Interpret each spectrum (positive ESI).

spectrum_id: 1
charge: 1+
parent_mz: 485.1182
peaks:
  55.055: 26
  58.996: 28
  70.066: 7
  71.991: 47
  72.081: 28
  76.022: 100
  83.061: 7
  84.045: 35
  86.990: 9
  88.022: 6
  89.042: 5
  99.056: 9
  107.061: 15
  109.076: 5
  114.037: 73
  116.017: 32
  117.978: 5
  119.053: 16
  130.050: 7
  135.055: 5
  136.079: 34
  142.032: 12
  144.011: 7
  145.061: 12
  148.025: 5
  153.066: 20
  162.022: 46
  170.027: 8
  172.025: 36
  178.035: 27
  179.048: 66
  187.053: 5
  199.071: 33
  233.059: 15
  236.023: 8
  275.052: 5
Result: Ion C16H29N4O7S3+, likely [M+H]+ of C16H28N4O7S3; structure open. Likely class: Carboxylic acids and derivatives. RT = 5.7 min.
Fragment ions: m/z 275.052 C10H15N2O3S2+; m/z 236.023 C7H10NO6S+; m/z 233.059 C8H13N2O4S+; m/z 199.071 C8H11N2O4+; m/z 187.053 C7H11N2O2S+; m/z 170.027 C7H8NO2S+; m/z 162.022 C5H8NO3S+; m/z 153.066 C7H9N2O2+; m/z 145.061 C5H9N2O3+; m/z 144.011 C5H6NO2S+; m/z 142.032 C6H8NOS+; m/z 136.079 C5H14NOS+; m/z 135.055 C7H7N2O+; m/z 130.050 C5H8NO3+; m/z 119.053 C5H11OS+; m/z 116.017 C4H6NOS+; m/z 114.037 C5H8NS+; m/z 109.076 C6H9N2+; m/z 107.061 C6H7N2+; m/z 99.056 C4H7N2O+; m/z 89.042 C4H9S+; m/z 88.022 C3H6NS+; m/z 86.990 C3H3OS+; m/z 84.045 C4H6NO+; m/z 83.061 C4H7N2+; m/z 76.022 C2H6NS+; m/z 72.081 C4H10N+; m/z 71.991 C2H2NS+; m/z 70.066 C4H8N+; m/z 58.996 C2H3S+; m/z 55.055 C4H7+
Chance of each structure for C16H28N4O7S3 [M+H]+: Sulforaphane-glutathione, C[S+]([O-])CCCCN=C(S)SCC(NC(=O)CCC(N)C(=O)O)C(=O)NCC(=O)O: 58%; other: 42%

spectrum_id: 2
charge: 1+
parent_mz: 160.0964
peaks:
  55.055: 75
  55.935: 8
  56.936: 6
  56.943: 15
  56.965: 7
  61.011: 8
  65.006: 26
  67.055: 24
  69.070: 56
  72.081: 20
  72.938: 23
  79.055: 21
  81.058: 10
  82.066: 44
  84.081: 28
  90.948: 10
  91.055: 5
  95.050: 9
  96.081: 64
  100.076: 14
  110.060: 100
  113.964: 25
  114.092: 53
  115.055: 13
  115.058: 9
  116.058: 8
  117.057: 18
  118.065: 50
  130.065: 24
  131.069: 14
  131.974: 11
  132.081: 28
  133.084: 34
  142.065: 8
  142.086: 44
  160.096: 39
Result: Ion C7H14NO3+, likely [M+H]+ of C7H13NO3; structure open. RT = 6.0 min.
Fragment ions: m/z 160.096 C7H14NO3+ precursor; m/z 142.086 C7H12NO2+ (H2O lost); m/z 114.092 C6H12NO+ (CH2O2 lost); m/z 110.060 C6H8NO+ (CH6O2 lost); m/z 100.076 C5H10NO+ (C2H4O2 lost); m/z 96.081 C6H10N+ (CH2O2 + H2O lost); m/z 95.050 C6H7O+ (CH7NO2 lost); m/z 84.081 C5H10N+ (C2H4O3 lost); m/z 82.066 C5H8N+ (C2H6O3 lost); m/z 79.055 C6H7+ (CH7NO3 lost); m/z 72.081 C4H10N+ (C3H4O3 lost); m/z 69.070 C5H9+ (C2H5NO3 lost); m/z 67.055 C5H7+ (C2H7NO3 lost); m/z 55.055 C4H7+

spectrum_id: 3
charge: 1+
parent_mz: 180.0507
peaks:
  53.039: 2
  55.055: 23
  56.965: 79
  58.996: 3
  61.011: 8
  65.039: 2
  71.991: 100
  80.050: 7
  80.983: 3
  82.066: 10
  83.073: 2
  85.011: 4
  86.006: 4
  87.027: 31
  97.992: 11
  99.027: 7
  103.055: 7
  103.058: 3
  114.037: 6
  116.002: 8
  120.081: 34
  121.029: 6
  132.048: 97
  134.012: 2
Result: Ion C6H14NOS2+, likely [M+H]+ of C6H13NOS2; structure open. RT = 6.3 min.
Fragment ions: m/z 132.048 C5H10NOS+ (CH4S lost); m/z 114.037 C5H8NS+ (CH6OS lost); m/z 99.027 C5H7S+ (CH7NOS lost); m/z 87.027 C4H7S+ (C2H7NOS lost); m/z 85.011 C4H5S+ (C2H9NOS lost); m/z 82.066 C5H8N+ (CH6OS2 lost); m/z 80.050 C5H6N+; m/z 71.991 C2H2NS+; m/z 61.011 C2H5S+; m/z 55.055 C4H7+
Chance of each structure for C6H13NOS2 [M+H]+: N-hydroxy-5-methylsulfanylpentanethioamide, CSCCCCC(=S)NO: 9%; CSSCCCCC=NO (in silico): 4%; other: 87%

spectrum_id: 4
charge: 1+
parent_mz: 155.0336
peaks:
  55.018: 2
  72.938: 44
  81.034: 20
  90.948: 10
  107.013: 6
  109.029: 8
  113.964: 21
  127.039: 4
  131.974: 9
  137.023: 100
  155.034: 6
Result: Level 2: 2,5-dihydroxybenzoic acid | C7H6O4 | [M+H]+ | O=C(O)c1cc(O)ccc1O. Compound class: Benzene and substituted derivatives. RT = 6.4 min.
Fragment ions: m/z 155.034 C7H7O4+ precursor; m/z 137.023 C7H5O3+ (H2O lost); m/z 127.039 C6H7O3+ (CO lost); m/z 109.029 C6H5O2+ (CH2O2 lost); m/z 81.034 C5H5O+ (C2H2O3 lost)

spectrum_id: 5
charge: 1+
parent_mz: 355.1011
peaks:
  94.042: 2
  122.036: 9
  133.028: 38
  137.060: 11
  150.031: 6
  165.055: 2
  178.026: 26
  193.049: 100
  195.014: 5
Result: [M+H]+ of Scopolin (C16H18O9); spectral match. COc1cc2ccc(=O)oc2cc1OC1OC(CO)C(O)C(O)C1O Alternative with the same formula: Magnolioside (COc1cc2oc(=O)ccc2cc1OC1OC(CO)C(O)C(O)C1O). (Phenylpropanoids and polyketides > Coumarins and derivatives). RT = 6.4 min.
Fragment ions: m/z 193.049 C10H9O4+; m/z 178.026 C9H6O4+•; m/z 165.055 C9H9O3+; m/z 137.060 C8H9O2+; m/z 133.028 C8H5O2+

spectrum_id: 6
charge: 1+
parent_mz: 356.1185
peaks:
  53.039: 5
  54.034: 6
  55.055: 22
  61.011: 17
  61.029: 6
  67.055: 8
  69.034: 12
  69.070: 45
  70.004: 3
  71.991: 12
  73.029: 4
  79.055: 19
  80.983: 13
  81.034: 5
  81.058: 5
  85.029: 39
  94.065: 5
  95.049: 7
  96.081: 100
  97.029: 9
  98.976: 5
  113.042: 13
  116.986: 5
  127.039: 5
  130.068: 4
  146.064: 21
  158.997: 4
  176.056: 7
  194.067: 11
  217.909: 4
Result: Ion C13H26NO6S2+, likely [M+H]+ of C13H25NO6S2; structure open. Likely class: Organooxygen compounds. RT = 7.1 min.
Fragment ions: m/z 158.997 C2H7O6S+; m/z 146.064 C6H12NOS+; m/z 127.039 C6H7O3+; m/z 113.042 C6H9S+; m/z 98.976 H3O4S+; m/z 97.029 C5H5O2+; m/z 96.081 C6H10N+; m/z 95.049 C6H7O+; m/z 94.065 C6H8N+; m/z 85.029 C4H5O2+; m/z 81.034 C5H5O+; m/z 80.983 CH5S2+; m/z 79.055 C6H7+; m/z 71.991 C2H2NS+; m/z 69.070 C5H9+; m/z 69.034 C4H5O+; m/z 67.055 C5H7+; m/z 61.029 C2H5O2+; m/z 61.011 C2H5S+; m/z 55.055 C4H7+; m/z 54.034 C3H4N+; m/z 53.039 C4H5+
Chance of each structure for C13H25NO6S2 [M+H]+: 5-Methylthiopentyldesulfoglucosinolate, CSCCCCCC(=NO)SC1OC(CO)C(O)C(O)C1O: 55%; C[S+]([O-])CCCCCC(=N)SC1OC(CO)C(O)C(O)C1O: 4%; other: 41%

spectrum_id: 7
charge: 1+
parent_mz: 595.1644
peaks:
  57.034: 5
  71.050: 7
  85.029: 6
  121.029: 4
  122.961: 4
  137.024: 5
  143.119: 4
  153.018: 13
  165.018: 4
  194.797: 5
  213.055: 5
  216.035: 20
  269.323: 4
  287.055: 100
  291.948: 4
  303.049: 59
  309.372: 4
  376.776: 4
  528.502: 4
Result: The ion is C27H31O15+. Likely class: Flavonoids. RT = 7.2 min.
Fragment ions: m/z 303.049 C15H11O7+; m/z 287.055 C15H11O6+; m/z 213.055 C13H9O3+; m/z 165.018 C8H5O4+; m/z 153.018 C7H5O4+; m/z 137.024 C7H5O3+; m/z 121.029 C7H5O2+; m/z 85.029 C4H5O2+; m/z 71.050 C4H7O+; m/z 57.034 C3H5O+

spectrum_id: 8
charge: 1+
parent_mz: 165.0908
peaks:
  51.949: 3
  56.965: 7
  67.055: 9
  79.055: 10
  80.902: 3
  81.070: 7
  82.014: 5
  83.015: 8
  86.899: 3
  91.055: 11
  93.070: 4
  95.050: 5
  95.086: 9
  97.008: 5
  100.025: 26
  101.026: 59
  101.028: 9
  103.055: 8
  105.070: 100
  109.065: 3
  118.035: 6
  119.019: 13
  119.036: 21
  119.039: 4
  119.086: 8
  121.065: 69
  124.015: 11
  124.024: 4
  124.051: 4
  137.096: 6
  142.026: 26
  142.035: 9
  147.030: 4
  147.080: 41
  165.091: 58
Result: The ion is C10H13O2+. May be an in-source fragment. RT = 7.2 min.
Fragment ions: m/z 165.091 C10H13O2+ precursor; m/z 147.080 C10H11O+ (H2O lost); m/z 137.096 C9H13O+ (CO lost); m/z 121.065 C8H9O+ (C2H4O lost); m/z 119.086 C9H11+ (CH2O2 lost); m/z 105.070 C8H9+ (C2H4O2 lost); m/z 103.055 C8H7+ (C2H6O2 lost); m/z 95.086 C7H11+ (C3H2O2 lost); m/z 95.050 C6H7O+ (C4H6O lost); m/z 93.070 C7H9+ (C3H4O2 lost); m/z 91.055 C7H7+ (C3H6O2 lost); m/z 81.070 C6H9+ (C4H4O2 lost); m/z 79.055 C6H7+ (C4H6O2 lost); m/z 67.055 C5H7+ (C5H6O2 lost)

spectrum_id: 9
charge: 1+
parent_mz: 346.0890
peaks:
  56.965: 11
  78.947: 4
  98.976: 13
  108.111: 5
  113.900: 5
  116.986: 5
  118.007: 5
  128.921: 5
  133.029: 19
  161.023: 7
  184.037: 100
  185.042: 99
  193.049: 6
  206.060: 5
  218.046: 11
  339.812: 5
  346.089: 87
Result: Ion C15H17NNaO7+, likely [M+Na]+ of C15H17NO7; structure open. RT = 7.2 min.
Fragment ions: m/z 346.089 C15H17NNaO7+ precursor; m/z 218.046 C11H8NO4+; m/z 206.060 C14H8NO+; m/z 193.049 C10H9O4+; m/z 185.042 C6H10NaO5+; m/z 184.037 C9H7NNaO2+; m/z 161.023 C9H5O3+; m/z 133.029 C8H5O2+

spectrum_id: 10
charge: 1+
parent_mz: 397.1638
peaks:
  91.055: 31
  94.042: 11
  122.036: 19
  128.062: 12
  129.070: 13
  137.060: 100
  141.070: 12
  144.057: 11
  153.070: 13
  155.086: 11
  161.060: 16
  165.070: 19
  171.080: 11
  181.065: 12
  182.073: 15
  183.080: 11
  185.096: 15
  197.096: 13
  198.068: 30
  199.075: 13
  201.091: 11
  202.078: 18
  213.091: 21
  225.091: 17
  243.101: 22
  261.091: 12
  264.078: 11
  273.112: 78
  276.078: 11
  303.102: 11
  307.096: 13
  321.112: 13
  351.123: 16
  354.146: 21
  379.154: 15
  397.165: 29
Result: Best ion formula, uncertain: C23H25O6+. RT = 7.4 min.
Fragment ions: m/z 397.165 C23H25O6+ precursor; m/z 379.154 C23H23O5+ (H2O lost); m/z 354.146 C21H22O5+•; m/z 351.123 C21H19O5+ (C2H6O lost); m/z 321.112 C20H17O4+ (C3H8O2 lost); m/z 307.096 C19H15O4+ (C4H10O2 lost); m/z 303.102 C20H15O3+ (C3H10O3 lost); m/z 276.078 C18H12O3+•; m/z 273.112 C16H17O4+; m/z 264.078 C17H12O3+•; m/z 261.091 C18H13O2+; m/z 243.101 C15H15O3+; m/z 225.091 C15H13O2+; m/z 213.091 C14H13O2+; m/z 202.078 C16H10+•; m/z 201.091 C13H13O2+; m/z 199.075 C13H11O2+; m/z 198.068 C13H10O2+•; m/z 197.096 C14H13O+; m/z 185.096 C13H13O+; m/z 183.080 C13H11O+; m/z 182.073 C13H10O+•; m/z 181.065 C13H9O+; m/z 171.080 C12H11O+; m/z 165.070 C13H9+; m/z 161.060 C10H9O2+; m/z 155.086 C12H11+; m/z 153.070 C12H9+; m/z 144.057 C10H8O+•; m/z 141.070 C11H9+; m/z 137.060 C8H9O2+; m/z 129.070 C10H9+; m/z 128.062 C10H8+•; m/z 122.036 C7H6O2+•; m/z 94.042 C6H6O+•; m/z 91.055 C7H7+

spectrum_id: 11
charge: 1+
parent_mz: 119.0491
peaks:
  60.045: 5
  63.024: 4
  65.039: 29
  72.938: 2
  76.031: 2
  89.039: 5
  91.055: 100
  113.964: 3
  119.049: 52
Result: The ion is C8H7O+. May be an in-source fragment. RT = 8.1 min.
Fragment ions: m/z 119.049 C8H7O+ precursor; m/z 91.055 C7H7+ (CO lost); m/z 89.039 C7H5+ (CH2O lost); m/z 65.039 C5H5+ (C3H2O lost)

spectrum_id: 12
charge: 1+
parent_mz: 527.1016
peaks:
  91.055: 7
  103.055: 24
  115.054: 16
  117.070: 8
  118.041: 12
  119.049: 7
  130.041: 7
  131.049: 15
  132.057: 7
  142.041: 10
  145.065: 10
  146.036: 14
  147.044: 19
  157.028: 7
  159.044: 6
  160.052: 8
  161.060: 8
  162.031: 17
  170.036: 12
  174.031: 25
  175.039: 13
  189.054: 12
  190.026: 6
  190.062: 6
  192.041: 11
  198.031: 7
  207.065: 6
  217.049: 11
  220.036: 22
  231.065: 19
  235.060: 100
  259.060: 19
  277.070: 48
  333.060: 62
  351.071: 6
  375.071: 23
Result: Best formula C22H22O15 as [M+H]+; not identified further. RT = 8.1 min.
Fragment ions: m/z 375.071 C18H15O9+; m/z 351.071 C16H15O9+; m/z 333.060 C16H13O8+; m/z 277.070 C14H13O6+; m/z 259.060 C14H11O5+; m/z 235.060 C12H11O5+; m/z 231.065 C13H11O4+; m/z 220.036 C11H8O5+•; m/z 217.049 C12H9O4+; m/z 207.065 C11H11O4+; m/z 192.041 C10H8O4+•; m/z 189.054 C11H9O3+; m/z 175.039 C10H7O3+; m/z 174.031 C10H6O3+•; m/z 170.036 C11H6O2+•; m/z 162.031 C9H6O3+•; m/z 161.060 C10H9O2+; m/z 159.044 C10H7O2+; m/z 147.044 C9H7O2+; m/z 146.036 C9H6O2+•; m/z 145.065 C10H9O+; m/z 131.049 C9H7O+; m/z 119.049 C8H7O+; m/z 118.041 C8H6O+•; m/z 117.070 C9H9+; m/z 115.054 C9H7+; m/z 103.055 C8H7+; m/z 91.055 C7H7+

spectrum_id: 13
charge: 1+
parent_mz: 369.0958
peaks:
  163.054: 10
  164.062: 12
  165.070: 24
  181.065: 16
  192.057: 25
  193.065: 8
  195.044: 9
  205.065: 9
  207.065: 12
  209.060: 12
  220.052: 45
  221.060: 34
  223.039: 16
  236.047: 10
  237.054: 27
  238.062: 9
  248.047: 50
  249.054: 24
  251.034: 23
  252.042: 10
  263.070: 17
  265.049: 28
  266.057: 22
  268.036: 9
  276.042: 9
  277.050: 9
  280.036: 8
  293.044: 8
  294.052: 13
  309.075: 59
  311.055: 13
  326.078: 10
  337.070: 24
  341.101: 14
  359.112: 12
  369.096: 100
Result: Best ion formula, uncertain: C20H17O7+. RT = 8.1 min.
Fragment ions: m/z 369.096 C20H17O7+ precursor; m/z 341.101 C19H17O6+ (CO lost); m/z 337.070 C19H13O6+ (CH4O lost); m/z 326.078 C18H14O6+•; m/z 311.055 C17H11O6+ (C3H6O lost); m/z 309.075 C18H13O5+ (C2H4O2 lost); m/z 293.044 C17H9O5+ (C3H8O2 lost); m/z 277.050 C17H9O4+ (C3H8O3 lost); m/z 268.036 C15H8O5+•; m/z 266.057 C16H10O4+•; m/z 265.049 C16H9O4+; m/z 263.070 C17H11O3+; m/z 252.042 C15H8O4+•; m/z 249.054 C16H9O3+; m/z 238.062 C15H10O3+•; m/z 237.054 C15H9O3+; m/z 236.047 C15H8O3+•; m/z 221.060 C15H9O2+; m/z 220.052 C15H8O2+•; m/z 209.060 C14H9O2+; m/z 207.065 C11H11O4+; m/z 205.065 C15H9O+; m/z 195.044 C13H7O2+; m/z 193.065 C14H9O+; m/z 192.057 C14H8O+•; m/z 181.065 C13H9O+; m/z 165.070 C13H9+; m/z 164.062 C13H8+•; m/z 163.054 C13H7+

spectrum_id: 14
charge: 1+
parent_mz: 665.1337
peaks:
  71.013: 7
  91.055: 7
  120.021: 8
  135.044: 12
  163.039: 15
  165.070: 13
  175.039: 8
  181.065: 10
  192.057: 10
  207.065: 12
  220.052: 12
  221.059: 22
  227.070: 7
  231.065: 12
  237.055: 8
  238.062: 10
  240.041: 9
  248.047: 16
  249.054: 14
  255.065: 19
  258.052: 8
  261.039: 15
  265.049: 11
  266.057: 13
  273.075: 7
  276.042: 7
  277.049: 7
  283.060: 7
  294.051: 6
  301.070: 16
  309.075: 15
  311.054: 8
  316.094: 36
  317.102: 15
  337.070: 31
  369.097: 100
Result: Formula only (level 4): C29H28O18, [M+H]+. RT = 8.1 min.
Fragment ions: m/z 369.097 C20H17O7+; m/z 337.070 C19H13O6+; m/z 317.102 C17H17O6+; m/z 316.094 C17H16O6+•; m/z 309.075 C18H13O5+; m/z 283.060 C16H11O5+; m/z 277.049 C17H9O4+; m/z 273.075 C15H13O5+; m/z 266.057 C16H10O4+•; m/z 265.049 C16H9O4+; m/z 261.039 C13H9O6+; m/z 255.065 C15H11O4+; m/z 249.054 C16H9O3+; m/z 237.055 C15H9O3+; m/z 231.065 C13H11O4+; m/z 227.070 C14H11O3+; m/z 221.059 C15H9O2+; m/z 220.052 C15H8O2+•; m/z 207.065 C11H11O4+; m/z 181.065 C13H9O+; m/z 175.039 C10H7O3+; m/z 165.070 C13H9+; m/z 163.039 C9H7O3+; m/z 135.044 C8H7O2+; m/z 91.055 C7H7+; m/z 71.013 C3H3O2+

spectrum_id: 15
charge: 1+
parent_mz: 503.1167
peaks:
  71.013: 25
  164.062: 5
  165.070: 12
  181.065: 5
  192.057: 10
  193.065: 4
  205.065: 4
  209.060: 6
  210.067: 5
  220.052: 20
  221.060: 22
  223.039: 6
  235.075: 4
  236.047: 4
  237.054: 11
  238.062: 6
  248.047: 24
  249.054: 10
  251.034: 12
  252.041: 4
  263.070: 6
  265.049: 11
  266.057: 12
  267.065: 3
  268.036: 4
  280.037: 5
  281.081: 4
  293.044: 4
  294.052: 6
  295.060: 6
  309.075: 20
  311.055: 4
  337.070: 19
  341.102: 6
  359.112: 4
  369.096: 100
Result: Ion C24H23O12+, likely [M+H]+ of C24H22O12; structure open. RT = 8.1 min.
Fragment ions: m/z 369.096 C20H17O7+; m/z 341.102 C19H17O6+; m/z 337.070 C19H13O6+; m/z 309.075 C18H13O5+; m/z 295.060 C17H11O5+; m/z 266.057 C16H10O4+•; m/z 265.049 C16H9O4+; m/z 263.070 C17H11O3+; m/z 249.054 C16H9O3+; m/z 237.054 C15H9O3+; m/z 221.060 C15H9O2+; m/z 220.052 C15H8O2+•; m/z 209.060 C14H9O2+; m/z 193.065 C14H9O+; m/z 192.057 C14H8O+•; m/z 181.065 C13H9O+; m/z 165.070 C13H9+; m/z 71.013 C3H3O2+

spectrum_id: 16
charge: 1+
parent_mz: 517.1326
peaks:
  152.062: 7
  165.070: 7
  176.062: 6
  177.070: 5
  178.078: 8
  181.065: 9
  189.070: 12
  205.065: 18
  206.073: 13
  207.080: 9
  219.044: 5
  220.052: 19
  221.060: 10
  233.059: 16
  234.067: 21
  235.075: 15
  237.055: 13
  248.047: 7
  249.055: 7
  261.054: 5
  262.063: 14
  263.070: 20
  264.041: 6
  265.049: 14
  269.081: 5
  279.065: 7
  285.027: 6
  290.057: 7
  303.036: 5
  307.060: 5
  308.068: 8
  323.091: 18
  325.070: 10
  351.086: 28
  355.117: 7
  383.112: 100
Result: Ion C25H25O12+, likely [M+H]+ of C25H24O12; structure open. RT = 8.2 min.
Fragment ions: m/z 383.112 C21H19O7+; m/z 355.117 C20H19O6+; m/z 351.086 C20H15O6+; m/z 325.070 C18H13O6+; m/z 323.091 C19H15O5+; m/z 307.060 C18H11O5+; m/z 303.036 C11H11O10+; m/z 279.065 C17H11O4+; m/z 269.081 C16H13O4+; m/z 265.049 C16H9O4+; m/z 262.063 C17H10O3+•; m/z 249.055 C16H9O3+; m/z 237.055 C15H9O3+; m/z 235.075 C16H11O2+; m/z 234.067 C16H10O2+•; m/z 233.059 C16H9O2+; m/z 221.060 C15H9O2+; m/z 220.052 C15H8O2+•; m/z 207.080 C15H11O+; m/z 206.073 C15H10O+•; m/z 205.065 C15H9O+; m/z 189.070 C15H9+; m/z 181.065 C13H9O+; m/z 177.070 C14H9+; m/z 165.070 C13H9+

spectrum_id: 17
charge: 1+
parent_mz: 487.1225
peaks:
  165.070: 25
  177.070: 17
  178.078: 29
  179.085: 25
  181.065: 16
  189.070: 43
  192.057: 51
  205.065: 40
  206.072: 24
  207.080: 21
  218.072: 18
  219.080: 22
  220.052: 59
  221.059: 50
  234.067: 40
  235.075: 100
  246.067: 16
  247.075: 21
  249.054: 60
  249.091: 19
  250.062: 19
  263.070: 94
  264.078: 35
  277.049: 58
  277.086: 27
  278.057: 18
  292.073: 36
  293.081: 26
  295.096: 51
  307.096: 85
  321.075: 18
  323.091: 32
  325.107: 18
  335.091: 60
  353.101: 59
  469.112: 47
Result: The ion is C24H23O11+. RT = 8.3 min.
Fragment ions: m/z 469.112 C24H21O10+ (H2O lost); m/z 353.101 C20H17O6+; m/z 335.091 C20H15O5+; m/z 325.107 C19H17O5+; m/z 323.091 C19H15O5+; m/z 307.096 C19H15O4+; m/z 295.096 C18H15O4+; m/z 293.081 C18H13O4+; m/z 292.073 C18H12O4+•; m/z 278.057 C17H10O4+•; m/z 277.086 C18H13O3+; m/z 277.049 C17H9O4+; m/z 264.078 C17H12O3+•; m/z 263.070 C17H11O3+; m/z 250.062 C16H10O3+•; m/z 249.091 C17H13O2+; m/z 249.054 C16H9O3+; m/z 247.075 C17H11O2+; m/z 246.067 C17H10O2+•; m/z 235.075 C16H11O2+; m/z 234.067 C16H10O2+•; m/z 221.059 C15H9O2+; m/z 220.052 C15H8O2+•; m/z 219.080 C16H11O+; m/z 218.072 C16H10O+•; m/z 207.080 C15H11O+; m/z 206.072 C15H10O+•; m/z 205.065 C15H9O+; m/z 192.057 C14H8O+•; m/z 189.070 C15H9+; m/z 181.065 C13H9O+; m/z 179.085 C14H11+; m/z 178.078 C14H10+•; m/z 177.070 C14H9+; m/z 165.070 C13H9+

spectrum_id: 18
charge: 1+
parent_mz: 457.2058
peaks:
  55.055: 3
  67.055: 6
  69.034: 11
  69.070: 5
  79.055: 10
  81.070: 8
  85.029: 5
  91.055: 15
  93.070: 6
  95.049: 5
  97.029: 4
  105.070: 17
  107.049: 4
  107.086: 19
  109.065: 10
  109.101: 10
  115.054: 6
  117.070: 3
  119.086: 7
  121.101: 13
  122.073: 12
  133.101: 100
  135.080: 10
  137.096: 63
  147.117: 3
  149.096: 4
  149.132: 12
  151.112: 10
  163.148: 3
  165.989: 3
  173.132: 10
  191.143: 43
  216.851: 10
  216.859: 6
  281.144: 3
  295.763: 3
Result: Ion C22H33O10+, likely [M+H]+ of C22H32O10; structure open. Likely class: Fatty Acyls. RT = 8.6 min.
Fragment ions: m/z 191.143 C13H19O+; m/z 173.132 C13H17+; m/z 151.112 C10H15O+; m/z 149.132 C11H17+; m/z 137.096 C9H13O+; m/z 135.080 C9H11O+; m/z 133.101 C10H13+; m/z 122.073 C8H10O+•; m/z 121.101 C9H13+; m/z 119.086 C9H11+; m/z 115.054 C9H7+; m/z 109.101 C8H13+; m/z 109.065 C7H9O+; m/z 107.086 C8H11+; m/z 105.070 C8H9+; m/z 97.029 C5H5O2+; m/z 95.049 C6H7O+; m/z 93.070 C7H9+; m/z 91.055 C7H7+; m/z 85.029 C4H5O2+; m/z 81.070 C6H9+; m/z 79.055 C6H7+; m/z 69.070 C5H9+; m/z 69.034 C4H5O+; m/z 67.055 C5H7+
Chance of each structure for C22H32O10 [M+H]+: CC1=CC(=O)CC(C)(C)C1C=CC(C)OC1OC(COC(=O)CC(=O)O)C(O)C(O)C1O (in silico): 21%; other: 79%

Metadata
Source: Arabidopsis thaliana
Instrument: Q Exactive
Extract: methanol-water (1:1)
Treatment: wounding
Time: 6 h after wounding
Material: leaves
Method: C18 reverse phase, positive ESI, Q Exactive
Genotype: sulfotransferase 2a mutant
Setting: ambient light
Project: Athaliana WT mutant 0-6h positive mode
Accession: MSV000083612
